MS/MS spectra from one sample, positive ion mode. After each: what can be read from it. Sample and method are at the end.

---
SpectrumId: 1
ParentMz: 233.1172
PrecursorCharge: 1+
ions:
  95.049: 100  # C6H7O+
  105.034: 40  # C7H5O+
  113.059: 5  # C6H9O2+
  133.065: 7  # C9H9O+
  169.102: 4  # C13H13+ (loss of CH2O2 + H2O)
  197.096: 6  # C14H13O+ (loss of 2 H2O)
  215.107: 23  # C14H15O2+ (loss of H2O)
  233.115: 5
Result: Ion formula C14H17O3+; adduct and structure open. Likely class: Organooxygen compounds. RT = 2.7 min

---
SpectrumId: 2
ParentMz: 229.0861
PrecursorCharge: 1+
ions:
  79.054: 7  # C6H7+
  81.070: 10  # C6H9+
  91.054: 6  # C7H7+
  93.070: 9  # C7H9+
  105.070: 6  # C8H9+
  107.086: 9
  109.065: 7  # C7H9O+
  109.101: 5
  119.086: 8
  155.086: 5  # C12H11+ (loss of C2H2O3)
  161.133: 7
  165.070: 22  # C13H9+ (loss of CH2O2 + H2O)
  183.081: 19  # C13H11O+ (loss of CH2O2)
  184.133: 5
  193.065: 9  # C14H9O+ (loss of 2 H2O)
  211.076: 100  # C14H11O2+ (loss of H2O)
  211.115: 16
  229.083: 9
Result: C14H13O3+; most likely C14H12O3 as [M+H]+. No structure assigned. RT = 2.7 min

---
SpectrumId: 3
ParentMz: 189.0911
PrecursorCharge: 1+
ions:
  83.049: 31  # C5H7O+
  91.054: 11  # C7H7+ (loss of C5H6O2)
  105.034: 51  # C7H5O+ (loss of C5H8O)
  107.049: 7  # C7H7O+ (loss of C5H6O)
  111.044: 79  # C6H7O2+ (loss of C6H6)
  115.054: 8  # C9H7+ (loss of C3H6O2)
  117.070: 11  # C9H9+ (loss of C3H4O2)
  128.062: 52  # C10H8+•
  129.070: 52  # C10H9+ (loss of C2H4O2)
  130.050: 12
  143.086: 100  # C11H11+ (loss of CH2O2)
  145.065: 10  # C10H9O+ (loss of C2H4O)
  153.070: 26  # C12H9+ (loss of 2 H2O)
  161.079: 8
  171.081: 82  # C12H11O+ (loss of H2O)
  189.090: 53  # C12H13O2+ precursor
Result: Ion formula C12H13O2+; adduct and structure open. RT = 2.7 min

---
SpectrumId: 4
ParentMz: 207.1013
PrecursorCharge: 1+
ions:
  83.049: 9
  89.060: 4
  105.034: 8
  111.044: 35
  128.062: 8
  129.070: 16  # C10H9+ (loss of C2H6O3)
  143.086: 27  # C11H11+ (loss of CH2O2 + H2O)
  171.081: 34  # C12H11O+ (loss of 2 H2O)
  189.091: 100  # C12H13O2+ (loss of H2O)
Result: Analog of Butylidenephthalide (CCCC=C1OC(=O)c2ccccc21); mass difference +18.0106, +H2O. (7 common, 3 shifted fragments) That gives C12H15O3+. The link is tentative. RT = 2.8 min

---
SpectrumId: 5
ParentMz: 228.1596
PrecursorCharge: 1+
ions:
  83.086: 5  # C6H11+
  100.076: 16  # C5H10NO+
  100.112: 5  # C6H14N+
  111.044: 13  # C6H7O2+
  128.071: 46  # C6H10NO2+
  133.101: 7  # C10H13+ (loss of C2H9NO3)
  135.081: 6  # C9H11O+ (loss of C3H11NO2)
  146.096: 6  # C10H12N+ (loss of C2H10O3)
  163.940: 8
  175.112: 4  # C12H15O+ (loss of 2 H2O + NH3)
  181.951: 6
  182.154: 38  # C11H20NO+ (loss of CH2O2)
  193.122: 10  # C12H17O2+ (loss of H2O + NH3)
  210.149: 100  # C12H20NO2+ (loss of H2O)
  228.158: 12  # C12H22NO3+ precursor
Result: C12H22NO3+; most likely C12H21NO3 as [M+H]+. No structure assigned. RT = 2.8 min.
Candidates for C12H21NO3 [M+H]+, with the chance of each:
6-(cyclohexylamino)-6-oxohexanoic acid, O=C(O)CCCCC(=O)NC1CCCCC1: 0.10
none of these: 0.90

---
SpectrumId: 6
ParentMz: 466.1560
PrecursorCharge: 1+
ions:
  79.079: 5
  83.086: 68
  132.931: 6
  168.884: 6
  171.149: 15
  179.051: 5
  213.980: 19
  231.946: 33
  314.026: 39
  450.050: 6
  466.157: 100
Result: Not annotated. RT = 2.8 min

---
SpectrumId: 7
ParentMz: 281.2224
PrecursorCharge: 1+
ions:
  81.070: 9  # C6H9+
  83.049: 5  # C5H7O+
  84.081: 4  # C5H10N+
  96.081: 5  # C6H10N+
  97.065: 8  # C6H9O+
  112.076: 81  # C6H10NO+
  114.092: 31  # C6H12NO+
  123.080: 4
  123.117: 46  # C9H15+
  135.027: 3
  143.086: 4  # C11H11+
  154.123: 13  # C9H16NO+
  165.090: 5
  168.138: 33  # C10H18NO+
  223.131: 17
  263.127: 4
  281.223: 100  # C16H29N2O2+ precursor
Result: Ion formula C16H29N2O2+; adduct and structure open. RT = 2.8 min

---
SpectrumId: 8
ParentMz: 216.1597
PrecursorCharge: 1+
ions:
  107.086: 12  # C8H11+
  125.096: 9  # C8H13O+ (loss of C3H9NO2)
  135.080: 10  # C9H11O+ (loss of C2H11NO2)
  153.091: 16  # C9H13O2+ (loss of C2H9NO)
  170.154: 25  # C10H20NO+ (loss of CH2O2)
  198.149: 100  # C11H20NO2+ (loss of H2O)
  216.160: 5  # C11H22NO3+ precursor
Result: C11H22NO3+; most likely C11H21NO3 as [M+H]+. No structure assigned. RT = 2.9 min.
Candidates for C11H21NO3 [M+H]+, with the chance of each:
CN(C)C(=O)CCCCCCCC(=O)O (in silico): 0.19
none of these: 0.81

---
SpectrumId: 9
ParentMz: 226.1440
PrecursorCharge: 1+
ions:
  107.049: 100  # C7H7O+
  119.049: 6  # C8H7O+
  137.060: 16  # C8H9O2+ (loss of C4H11NO)
  173.096: 10  # C12H13O+ (loss of 2 H2O + NH3)
  191.107: 15  # C12H15O2+ (loss of H2O + NH3)
Result: Ion formula C12H20NO3+; adduct and structure open. RT = 2.9 min

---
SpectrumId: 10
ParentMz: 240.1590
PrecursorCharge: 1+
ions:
  83.086: 13  # C6H11+
  95.049: 7  # C6H7O+
  97.065: 11  # C6H9O+
  97.101: 31  # C7H13+
  100.112: 15  # C6H14N+
  112.076: 8  # C6H10NO+
  113.060: 9  # C6H9O2+
  121.065: 5  # C8H9O+
  123.044: 23  # C7H7O2+
  140.071: 16  # C7H10NO2+
  158.081: 17  # C7H12NO3+ (loss of C6H10)
  177.092: 5  # C11H13O2+ (loss of C2H9NO)
  187.112: 5  # C13H15O+ (loss of 2 H2O + NH3)
  194.154: 24  # C12H20NO+ (loss of CH2O2)
  205.122: 14  # C13H17O2+ (loss of H2O + NH3)
  222.149: 31  # C13H20NO2+ (loss of H2O)
  223.135: 9
  240.160: 100  # C13H22NO3+ precursor
Result: Ion formula C13H22NO3+; adduct and structure open. RT = 2.9 min

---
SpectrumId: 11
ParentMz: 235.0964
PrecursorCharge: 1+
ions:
  105.034: 93  # C7H5O+
  147.081: 100  # C10H11O+ (loss of C3H4O3)
  175.076: 88  # C11H11O2+ (loss of C2H4O2)
  217.086: 13  # C13H13O3+ (loss of H2O)
  235.096: 16  # C13H15O4+ precursor
Result: C13H15O4+; most likely C13H14O4 as [M+H]+. No structure assigned. RT = 2.9 min

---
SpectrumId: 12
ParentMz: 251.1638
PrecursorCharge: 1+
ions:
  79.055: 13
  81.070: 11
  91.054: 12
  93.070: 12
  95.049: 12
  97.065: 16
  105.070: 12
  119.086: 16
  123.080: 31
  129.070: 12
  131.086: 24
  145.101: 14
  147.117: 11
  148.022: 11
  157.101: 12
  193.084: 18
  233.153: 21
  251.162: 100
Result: No annotation. RT = 2.9 min

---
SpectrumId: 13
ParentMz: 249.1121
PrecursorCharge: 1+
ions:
  83.049: 25  # C5H7O+
  105.034: 77  # C7H5O+
  111.044: 66  # C6H7O2+
  121.065: 25  # C8H9O+
  129.070: 18  # C10H9+
  133.065: 81  # C9H9O+
  143.086: 17  # C11H11+
  157.065: 10  # C11H9O+ (loss of C3H8O3)
  157.101: 15  # C12H13+ (loss of C2H4O4)
  167.086: 13  # C13H11+ (loss of CH6O4)
  171.081: 20  # C12H11O+ (loss of C2H6O3)
  185.096: 63  # C13H13O+ (loss of CH2O2 + H2O)
  185.108: 12
  189.091: 76  # C12H13O2+ (loss of C2H4O2)
  203.107: 82  # C13H15O2+ (loss of CH2O2)
  213.091: 100  # C14H13O2+ (loss of 2 H2O)
  231.102: 76  # C14H15O3+ (loss of H2O)
  249.111: 33  # C14H17O4+ precursor
Result: C14H17O4+; most likely C14H16O4 as [M+H]+. No structure assigned. RT = 2.9 min

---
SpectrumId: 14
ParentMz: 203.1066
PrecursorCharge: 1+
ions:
  105.034: 100  # C7H5O+ (loss of C6H10O)
  143.086: 5  # C11H11+ (loss of C2H4O2)
  161.096: 72  # C11H13O+ (loss of C2H2O)
  203.106: 12  # C13H15O2+ precursor
Result: Ion formula C13H15O2+; adduct and structure open. RT = 3.0 min

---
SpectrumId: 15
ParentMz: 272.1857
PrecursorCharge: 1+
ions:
  79.055: 19  # C6H7+
  81.070: 23  # C6H9+
  95.086: 23  # C7H11+
  97.065: 100  # C6H9O+
  107.086: 25  # C8H11+
  111.044: 19  # C6H7O2+
  121.101: 22  # C9H13+
  123.080: 79
  151.076: 46
  153.091: 21  # C9H13O2+
  159.117: 55  # C12H15+
  167.107: 28  # C10H15O2+
  173.132: 19  # C13H17+ (loss of CH9NO4)
  183.117: 26  # C14H15+ (loss of H11NO4)
  191.143: 19  # C13H19O+ (loss of CH7NO3)
  201.127: 37  # C14H17O+ (loss of H9NO3)
  219.138: 69  # C14H19O2+ (loss of 2 H2O + NH3)
  237.149: 74  # C14H21O3+ (loss of H2O + NH3)
Result: Best ion formula, uncertain: C14H26NO4+. RT = 3.0 min

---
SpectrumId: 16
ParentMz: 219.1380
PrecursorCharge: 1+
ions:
  81.034: 21  # C5H5O+
  91.054: 32  # C7H7+
  105.034: 41  # C7H5O+
  105.070: 30  # C8H9+
  107.049: 16  # C7H7O+
  117.070: 18  # C9H9+
  123.080: 34
  131.085: 29  # C10H11+ (loss of C4H8O2)
  145.101: 20  # C11H13+ (loss of C3H6O2)
  155.085: 22  # C12H11+ (loss of C2H8O2)
  157.101: 24  # C12H13+ (loss of C2H6O2)
  159.080: 19  # C11H11O+ (loss of C3H8O)
  159.117: 91  # C12H15+ (loss of C2H4O2)
  173.133: 25  # C13H17+ (loss of CH2O2)
  183.117: 31  # C14H15+ (loss of 2 H2O)
  201.092: 16
  201.127: 41  # C14H17O+ (loss of H2O)
  219.138: 100  # C14H19O2+ precursor
Result: Ion formula C14H19O2+; adduct and structure open. May be an in-source fragment of scan 15. RT = 3.0 min

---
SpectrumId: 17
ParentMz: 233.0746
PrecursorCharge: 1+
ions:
  88.022: 100  # C3H6NS+
  116.017: 50  # C4H6NOS+
  118.065: 5  # C8H8N+
  130.065: 25  # C9H8N+
  145.076: 6  # C9H9N2+ (loss of C3H4OS)
  162.037: 4  # C9H8NS+ (loss of C3H5NO)
  205.080: 48  # C11H13N2S+ (loss of CO)
  215.064: 5  # C12H11N2S+ (loss of H2O)
  233.075: 55  # C12H13N2OS+ precursor
Result: Ion formula C12H13N2OS+; adduct and structure open. RT = 3.0 min

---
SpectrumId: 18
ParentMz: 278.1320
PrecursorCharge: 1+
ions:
  88.022: 30  # C3H6NS+
  116.017: 21  # C4H6NOS+
  130.065: 9  # C9H8N+
  205.080: 27  # C11H13N2S+ (loss of C3H7NO)
  225.091: 8
  233.075: 100  # C12H13N2OS+ (loss of C2H7N)
Result: Formula only (level 4): C14H19N3OS, [M+H]+. RT = 3.0 min

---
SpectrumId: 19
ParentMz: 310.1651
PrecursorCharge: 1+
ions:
  107.049: 9  # C7H7O+
  117.070: 15  # C9H9+
  129.070: 13  # C10H9+
  145.065: 21  # C10H9O+
  167.086: 13  # C13H11+
  169.101: 14  # C13H13+
  179.086: 11  # C14H11+
  183.117: 8  # C14H15+
  193.101: 24  # C15H13+
  195.080: 11  # C14H11O+
  197.096: 34  # C14H13O+
  211.112: 51  # C15H15O+ (loss of CH9NO4)
  215.107: 12  # C14H15O2+ (loss of C2H9NO3)
  221.097: 24  # C16H13O+ (loss of H11NO4)
  229.123: 22  # C15H17O2+ (loss of CH7NO3)
  239.107: 100  # C16H15O2+ (loss of H9NO3)
  257.118: 41  # C16H17O3+ (loss of 2 H2O + NH3)
  275.128: 38  # C16H19O4+ (loss of H2O + NH3)
Result: Ion formula C16H24NO5+; adduct and structure open. RT = 3.0 min

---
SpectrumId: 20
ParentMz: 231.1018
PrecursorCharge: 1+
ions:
  83.049: 24  # C5H7O+
  105.034: 89  # C7H5O+
  109.065: 8  # C7H9O+
  111.044: 77  # C6H7O2+
  121.065: 20  # C8H9O+
  129.070: 8  # C10H9+
  133.065: 80  # C9H9O+ (loss of C5H6O2)
  143.086: 7  # C11H11+ (loss of C3H4O3)
  157.065: 7  # C11H9O+ (loss of C3H6O2)
  157.101: 10  # C12H13+ (loss of C2H2O3)
  167.086: 11  # C13H11+ (loss of CH2O2 + H2O)
  171.080: 13  # C12H11O+ (loss of C2H4O2)
  185.096: 36  # C13H13O+ (loss of CH2O2)
  189.091: 22  # C12H13O2+ (loss of C2H2O)
  203.107: 63  # C13H15O2+ (loss of CO)
  213.091: 47  # C14H13O2+ (loss of H2O)
  214.094: 57
  231.102: 100  # C14H15O3+ precursor
Result: Ion formula C14H15O3+; adduct and structure open. RT = 3.0 min

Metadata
Source: Marinobacter
MS platform: Q Exactive
Preparation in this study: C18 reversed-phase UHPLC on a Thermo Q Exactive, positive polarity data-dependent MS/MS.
Sample: treatment: iron 3 mM
Study: Bacterial inhibitory zone exp 20190118
Accession: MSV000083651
